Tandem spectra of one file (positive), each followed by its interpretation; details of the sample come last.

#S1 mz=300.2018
89.0602 ; intensité 55 = C4H9O2+ (piece *CCOCCO)
133.0860 ; intensité 40 = C6H13O3+ (piece *CCOCCOCCO)
177.1121 ; intensité 15
195.1224 ; intensité 2
239.1499 ; intensité 3
283.1748 ; intensité 100 = C12H27O7+
300.2025 ; intensité 4 = C12H30NO7+ precursor
Assignment: Best structure, with high confidence: Hexaethylene glycol, OCCOCCOCCOCCOCCOCCO (C12H26O7, [M+NH4]+). Class: Organooxygen compounds. Confidence 0.93. Retention 16.1 min.
Chance of each structure for C12H26O7 [M+NH4]+: 93% Hexaethylene glycol, OCCOCCOCCOCCOCCOCCO | 7% not listed

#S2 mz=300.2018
89.0602 ; intensité 55 = C4H9O2+ (piece *CCOCCO)
133.0860 ; intensité 44 = C6H13O3+ (piece *CCOCCOCCO)
177.1119 ; intensité 17
195.1225 ; intensité 3
239.1482 ; intensité 2
253.8805 ; intensité 4
276.8964 ; intensité 5
283.1750 ; intensité 100 = C12H27O7+
Assignment: Best structure, with high confidence: Hexaethylene glycol, OCCOCCOCCOCCOCCOCCO (C12H26O7, [M+NH4]+). Class: Organooxygen compounds. Confidence 0.93. Retention 15.4 min.
Chance of each structure for C12H26O7 [M+NH4]+: 93% Hexaethylene glycol, OCCOCCOCCOCCOCCOCCO | 7% not listed

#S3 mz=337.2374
57.0705 ; intensité 10 = C4H9+
85.0653 ; intensité 24 = C5H9O+
137.0959 ; intensité 9 = C9H13O+
163.1117 ; intensité 9 = C11H15O+
207.1381 ; intensité 20 = C13H19O2+
245.1895 ; intensité 9 = C17H25O+
273.1844 ; intensité 25 = C18H25O2+
291.1952 ; intensité 100 = C18H27O3+
319.2274 ; intensité 11 = C20H31O3+
337.2361 ; intensité 16 = C20H33O4+ precursor
Assignment: Composition C20H33O4+; not identified further. Confidence 0.99. Retention 16.2 min.

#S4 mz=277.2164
71.0861 ; intensité 14 = C5H11+
81.0704 ; intensité 14 = C6H9+
93.0703 ; intensité 18 = C7H9+
95.0860 ; intensité 11 = C7H11+
99.0808 ; intensité 17 = C6H11O+
107.0858 ; intensité 16 = C8H11+
121.1014 ; intensité 22 = C9H13+
135.1169 ; intensité 32 = C10H15+
179.1430 ; intensité 38 = C12H19O+
277.2161 ; intensité 100 = C18H29O2+ precursor
Assignment: Composition C18H29O2+; not identified further. Confidence 1.00. Retention 15.6 min.

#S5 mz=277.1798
81.0704 ; intensité 5 = C6H9+
111.0444 ; intensité 15 = C6H7O2+
135.1169 ; intensité 6 = C10H15+
137.0597 ; intensité 100 = C8H9O2+
147.1168 ; intensité 5 = C11H15+
161.0963 ; intensité 5 = C11H13O+
203.1795 ; intensité 9 = C15H23+
231.1743 ; intensité 15 = C16H23O+
249.1849 ; intensité 13 = C16H25O2+
277.1805 ; intensité 39 = C17H25O3+ precursor
Assignment: Composition C17H25O3+; not identified further. Confidence 1.00. Retention 16.0 min.

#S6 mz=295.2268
71.0861 ; intensité 23 = C5H11+
81.0704 ; intensité 9 = C6H9+
99.0808 ; intensité 32 = C6H11O+
135.1169 ; intensité 9 = C10H15+
151.1120 ; intensité 12 = C10H15O+
161.1326 ; intensité 15 = C12H17+
179.1433 ; intensité 22 = C12H19O+
241.1950 ; intensité 9 = C18H25+
277.2161 ; intensité 100 = C18H29O2+
295.2265 ; intensité 36 = C18H31O3+ precursor
Assignment: C18H31O3+; most likely C18H30O3 as [M+H]+. No structure assigned. Confidence 0.90. Retention 15.8 min.

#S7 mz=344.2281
87.0445 ; intensité 2
89.0601 ; intensité 53 = C4H9O2+ (piece *CCOCCO)
133.0859 ; intensité 37 = C6H13O3+ (piece *CCOCCOCCO)
177.1124 ; intensité 12 = C8H17O4+ (piece *CCOCCOCCOCCO)
221.1382 ; intensité 3
283.1740 ; intensité 3
327.2010 ; intensité 100 = C14H31O8+
344.2258 ; intensité 8 = C14H34NO8+ precursor
Assignment: Best structure, with high confidence: heptaethylene glycol, OCCOCCOCCOCCOCCOCCOCCO (C14H30O8, [M+NH4]+). Class: Organooxygen compounds. Confidence 0.94. Retention 16.1 min.
Chance of each structure for C14H30O8 [M+NH4]+: 94% heptaethylene glycol, OCCOCCOCCOCCOCCOCCOCCO | 6% not listed

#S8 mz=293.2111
107.0859 ; intensité 15 = C8H11+
109.1016 ; intensité 10 = C8H13+
119.0857 ; intensité 8 = C9H11+
123.0804 ; intensité 9 = C8H11O+
133.1013 ; intensité 9 = C10H13+
149.0961 ; intensité 17 = C10H13O+
189.1118 ; intensité 12
257.1902 ; intensité 9 = C18H25O+
275.2004 ; intensité 100 = C18H27O2+
293.2143 ; intensité 27 = C18H29O3+ precursor
Assignment: Composition C18H29O3+; not identified further. Confidence 0.99. Retention 15.4 min.

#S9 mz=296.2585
68.0103 ; intensité 18
81.0704 ; intensité 12 = C6H9+
95.0859 ; intensité 15 = C7H11+
123.1169 ; intensité 12 = C9H15+
135.1168 ; intensité 14 = C10H15+
153.1274 ; intensité 27 = C10H17O+
184.0191 ; intensité 21
261.2208 ; intensité 22 = C18H29O+
279.2317 ; intensité 100 = C18H31O2+
296.2581 ; intensité 61 = C18H34NO2+ precursor
Assignment: Composition C18H34NO2+; not identified further. Confidence 1.00. Retention 15.5 min.

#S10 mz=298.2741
57.0706 ; intensité 13 = C4H9+
69.0704 ; intensité 16 = C5H9+
83.0858 ; intensité 19 = C6H11+
95.0858 ; intensité 14 = C7H11+
97.1015 ; intensité 25 = C7H13+
111.1171 ; intensité 14 = C8H15+
141.1273 ; intensité 26 = C9H17O+
245.2265 ; intensité 17 = C18H29+
263.2361 ; intensité 23
298.2739 ; intensité 100 = C18H36NO2+ precursor
Assignment: Composition C18H36NO2+; not identified further. Confidence 1.00. Retention 16.1 min.

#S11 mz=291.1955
81.0704 ; intensité 13 = C6H9+
109.0650 ; intensité 9 = C7H9O+
119.0858 ; intensité 10 = C9H11+
135.0805 ; intensité 15 = C9H11O+
145.1012 ; intensité 8 = C11H13+
147.0803 ; intensité 7 = C10H11O+
217.1596 ; intensité 5 = C15H21O+
249.1485 ; intensité 5 = C15H21O3+
273.1850 ; intensité 25 = C18H25O2+
291.1964 ; intensité 100 = C18H27O3+ precursor
Assignment: Composition C18H27O3+; not identified further. Confidence 1.00. Retention 16.0 min.

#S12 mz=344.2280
89.0602 ; intensité 49 = C4H9O2+ (piece *CCOCCO)
133.0860 ; intensité 44 = C6H13O3+ (piece *CCOCCOCCO)
177.1126 ; intensité 11 = C8H17O4+ (piece *CCOCCOCCOCCO)
239.1496 ; intensité 3
283.1747 ; intensité 3
327.2012 ; intensité 100 = C14H31O8+
344.2263 ; intensité 8 = C14H34NO8+ precursor
Assignment: Best structure, with high confidence: heptaethylene glycol, OCCOCCOCCOCCOCCOCCOCCO (C14H30O8, [M+NH4]+). Class: Organooxygen compounds. Confidence 0.94. Retention 16.2 min.
Chance of each structure for C14H30O8 [M+NH4]+: 94% heptaethylene glycol, OCCOCCOCCOCCOCCOCCOCCO | 6% not listed

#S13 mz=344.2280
89.0602 ; intensité 56 = C4H9O2+ (piece *CCOCCO)
133.0859 ; intensité 49 = C6H13O3+ (piece *CCOCCOCCO)
177.1121 ; intensité 12 = C8H17O4+ (piece *CCOCCOCCOCCO)
327.2011 ; intensité 100 = C14H31O8+
344.2242 ; intensité 9 = C14H34NO8+ precursor
Assignment: Best structure, with high confidence: heptaethylene glycol, OCCOCCOCCOCCOCCOCCOCCO (C14H30O8, [M+NH4]+). Class: Organooxygen compounds. Confidence 0.94. Retention 15.7 min.
Chance of each structure for C14H30O8 [M+NH4]+: 94% heptaethylene glycol, OCCOCCOCCOCCOCCOCCOCCO | 6% not listed

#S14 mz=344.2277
67.8962 ; intensité 9
89.0602 ; intensité 48 = C4H9O2+ (piece *CCOCCO)
133.0860 ; intensité 46 = C6H13O3+ (piece *CCOCCOCCO)
177.1120 ; intensité 9 = C8H17O4+ (piece *CCOCCOCCOCCO)
221.1369 ; intensité 3
283.1744 ; intensité 2
327.2013 ; intensité 100 = C14H31O8+
344.2282 ; intensité 10 = C14H34NO8+ precursor
Assignment: Best structure, with high confidence: heptaethylene glycol, OCCOCCOCCOCCOCCOCCOCCO (C14H30O8, [M+NH4]+). Class: Organooxygen compounds. Confidence 0.93. Retention 15.4 min.
Chance of each structure for C14H30O8 [M+NH4]+: 93% heptaethylene glycol, OCCOCCOCCOCCOCCOCCOCCO | 7% not listed

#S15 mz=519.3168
69.0705 ; intensité 10 = C5H9+
83.0860 ; intensité 15 = C6H11+
97.1017 ; intensité 11 = C7H13+
109.0287 ; intensité 12 = C6H5O2+
111.1170 ; intensité 6 = C8H15+
127.0390 ; intensité 6 = C6H7O3+
135.1169 ; intensité 5 = C10H15+
209.1899 ; intensité 100 = C14H25O+
233.1022 ; intensité 12 = C10H17O6+
441.2844 ; intensité 54 = C24H41O7+
Assignment: C26H47O10+; most likely C26H46O10 as [M+H]+. No structure assigned. Confidence 0.83. Retention 16.3 min.

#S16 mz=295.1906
67.9288 ; intensité 7
111.0447 ; intensité 8 = C6H7O2+
135.1169 ; intensité 7 = C10H15+
137.0597 ; intensité 54 = C8H9O2+
151.1118 ; intensité 7 = C10H15O+
231.1744 ; intensité 12 = C16H23O+
249.1839 ; intensité 16
277.1799 ; intensité 100 = C17H25O3+
277.2158 ; intensité 29
295.1910 ; intensité 21 = C17H27O4+ precursor
Assignment: Composition C17H27O4+; not identified further. Confidence 0.99. Retention 16.0 min.

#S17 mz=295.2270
71.0861 ; intensité 22 = C5H11+
81.0703 ; intensité 15 = C6H9+
93.0704 ; intensité 14 = C7H9+
95.0860 ; intensité 11 = C7H11+
99.0809 ; intensité 33 = C6H11O+
107.0858 ; intensité 15 = C8H11+
121.1013 ; intensité 20 = C9H13+
135.1169 ; intensité 29 = C10H15+
179.1430 ; intensité 100 = C12H19O+
277.2162 ; intensité 82 = C18H29O2+
Assignment: C18H31O3+; most likely C18H30O3 as [M+H]+. No structure assigned. Confidence 0.92. Retention 15.6 min.

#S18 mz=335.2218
97.1016 ; intensité 23 = C7H13+
111.0442 ; intensité 16 = C6H7O2+
125.0962 ; intensité 43 = C8H13O+
135.0805 ; intensité 15 = C9H11O+
153.0910 ; intensité 19 = C9H13O2+
217.1432 ; intensité 82 = C11H21O4+
271.1689 ; intensité 21 = C18H23O2+
289.1795 ; intensité 100 = C18H25O3+
317.2106 ; intensité 43 = C20H29O3+
335.2214 ; intensité 45 = C20H31O4+ precursor
Assignment: Composition C20H31O4+; not identified further. Confidence 0.99. Retention 15.7 min.

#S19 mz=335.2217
109.0652 ; intensité 13 = C7H9O+
135.0807 ; intensité 9 = C9H11O+
161.0962 ; intensité 9 = C11H13O+
233.1533 ; intensité 8 = C15H21O2+
243.1739 ; intensité 9 = C17H23O+
261.1847 ; intensité 12 = C17H25O2+
271.1689 ; intensité 17 = C18H23O2+
289.1796 ; intensité 100 = C18H25O3+
317.2097 ; intensité 10
335.2210 ; intensité 26 = C20H31O4+ precursor
Assignment: Composition C20H31O4+; not identified further. Confidence 0.99. Retention 16.3 min.

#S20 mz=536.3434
69.0704 ; intensité 7 = C5H9+
83.0861 ; intensité 9 = C6H11+
97.1016 ; intensité 8 = C7H13+
109.0283 ; intensité 9 = C6H5O2+
209.1899 ; intensité 100 = C14H25O+
233.1017 ; intensité 15 = C10H17O6+
251.1127 ; intensité 6 = C10H19O7+
441.2846 ; intensité 70 = C24H41O7+
459.2936 ; intensité 11
501.3034 ; intensité 8
Assignment: Composition C26H50NO10+; not identified further. Another ion of the same compound would help confirm this. Confidence 0.92. Retention 16.3 min.

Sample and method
Organism or sample type: Solanum
Acquired on: Q Exactive Plus
Preparation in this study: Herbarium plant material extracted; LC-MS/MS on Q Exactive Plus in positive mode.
Material: herbarium plant specimen
Method: positive mode, Q Exactive Plus
Data set: RFA Herbarium Solanum samples 2018
